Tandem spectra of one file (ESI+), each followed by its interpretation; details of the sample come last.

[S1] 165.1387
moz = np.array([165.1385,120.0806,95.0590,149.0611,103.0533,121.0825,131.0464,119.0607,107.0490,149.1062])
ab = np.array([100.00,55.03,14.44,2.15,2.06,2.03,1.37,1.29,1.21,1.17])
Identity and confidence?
Likely formula C10H16N2 ([M+H]+, ion C10H17N2+). Confidence 0.83. tR 35 s.
Assigned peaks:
  95.0590 C5H7N2+ (loss of C5H10)
  120.0806 C8H10N+ (loss of C2H7N)
  165.1385 precursor

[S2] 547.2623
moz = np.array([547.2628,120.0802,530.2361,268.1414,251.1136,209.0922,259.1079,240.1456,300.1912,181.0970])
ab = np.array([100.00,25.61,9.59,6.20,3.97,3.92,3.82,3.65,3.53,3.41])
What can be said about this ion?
Likely formula C24H34N8O7 ([M+H]+, ion C24H35N8O7+). Class: Polypeptides. Confidence 0.91. tR 70 s.
Assigned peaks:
  120.0802 C8H10N+
  181.0970 C9H13N2O2+
  209.0922 C10H13N2O3+
  240.1456 C10H18N5O2+
  251.1136 C11H15N4O3+
  259.1079 C14H15N2O3+
  530.2361 C24H32N7O7+ (loss of NH3)
  547.2628 precursor
Possible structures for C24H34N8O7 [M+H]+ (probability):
  N=C(N)NCCCC(NC(=O)C1CCC(=O)N1)C(=O)NC(Cc1ccccc1)C(=O)NC(CC(N)=O)C(=O)O (in silico) (0.17)
  something else (0.83)

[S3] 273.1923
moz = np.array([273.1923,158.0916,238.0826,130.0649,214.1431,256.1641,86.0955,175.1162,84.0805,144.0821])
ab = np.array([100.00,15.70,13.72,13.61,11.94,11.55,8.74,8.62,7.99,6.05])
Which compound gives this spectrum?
Likely formula C12H24N4O3 ([M+H]+, ion C12H25N4O3+). Confidence 0.98. tR 100 s.
Assigned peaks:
  84.0805 C5H10N+
  86.0955 C5H12N+
  130.0649 C9H8N+
  158.0916 C6H12N3O2+
  214.1431 C11H20NO3+ (loss of CH5N3)
  256.1641 C12H22N3O3+ (loss of NH3)
  273.1923 precursor

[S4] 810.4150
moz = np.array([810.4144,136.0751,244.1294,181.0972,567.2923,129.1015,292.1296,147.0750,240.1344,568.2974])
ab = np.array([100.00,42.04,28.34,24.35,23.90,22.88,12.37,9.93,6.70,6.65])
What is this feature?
Likely formula C39H55N9O10 ([M+H]+, ion C39H56N9O10+). Class: Polypeptides. Confidence 0.94. tR 126 s.
Assigned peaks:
  129.1015 C6H13N2O+
  136.0751 C8H10NO+
  181.0972 C9H13N2O2+
  240.1344 C11H18N3O3+
  810.4144 precursor
Possible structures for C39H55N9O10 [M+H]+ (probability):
  NCCCCC(NC(=O)C(CCC(N)=O)NC(=O)C(N)Cc1ccc(O)cc1)C(=O)NC(Cc1ccccc1)C(=O)N1CCCC1C(=O)NC(CCC(N)=O)C(=O)O (in silico) (0.12)
  something else (0.88)

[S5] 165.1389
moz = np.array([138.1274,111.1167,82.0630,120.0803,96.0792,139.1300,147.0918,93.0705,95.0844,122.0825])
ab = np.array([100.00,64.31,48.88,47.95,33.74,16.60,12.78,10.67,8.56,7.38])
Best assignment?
Likely formula C10H16N2 ([M+H]+, ion C10H17N2+). Confidence 0.92. tR 196 s.
Assigned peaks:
  93.0705 C7H9+ (loss of C3H8N2)
  95.0844 C7H11+ (loss of C3H6N2)
  111.1167 C8H15+ (loss of C2H2N2)
  120.0803 C8H10N+ (loss of C2H7N)
  138.1274 C9H16N+ (loss of HCN)
Possible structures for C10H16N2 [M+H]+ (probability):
  2,5-diisocyano-2,5-dimethylhexane, [C-]#[N+]C(C)(C)CCC(C)(C)[N+]#[C-] (0.30)
  1,8-diisocyanooctane, [C-]#[N+]CCCCCCCC[N+]#[C-] (0.15)
  2,2,5,5-tetramethylhexanedinitrile, CC(C)(C#N)CCC(C)(C)C#N (0.11)
  2,5-diisocyano-2,4-dimethylhexane, [C-]#[N+]C(C)C(C)CC(C)(C)[N+]#[C-] (0.05)
  something else (0.39)

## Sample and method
Study organism: Escherichia coli
Mass spectrometer: maXis 4G
Sample: extract: solid-phase extraction, methanol eluate; medium: tryptic soy broth; material: culture supernatant
Project: AMG Bloom Attack
Tags: bacteria, cultures, bloom
Accession: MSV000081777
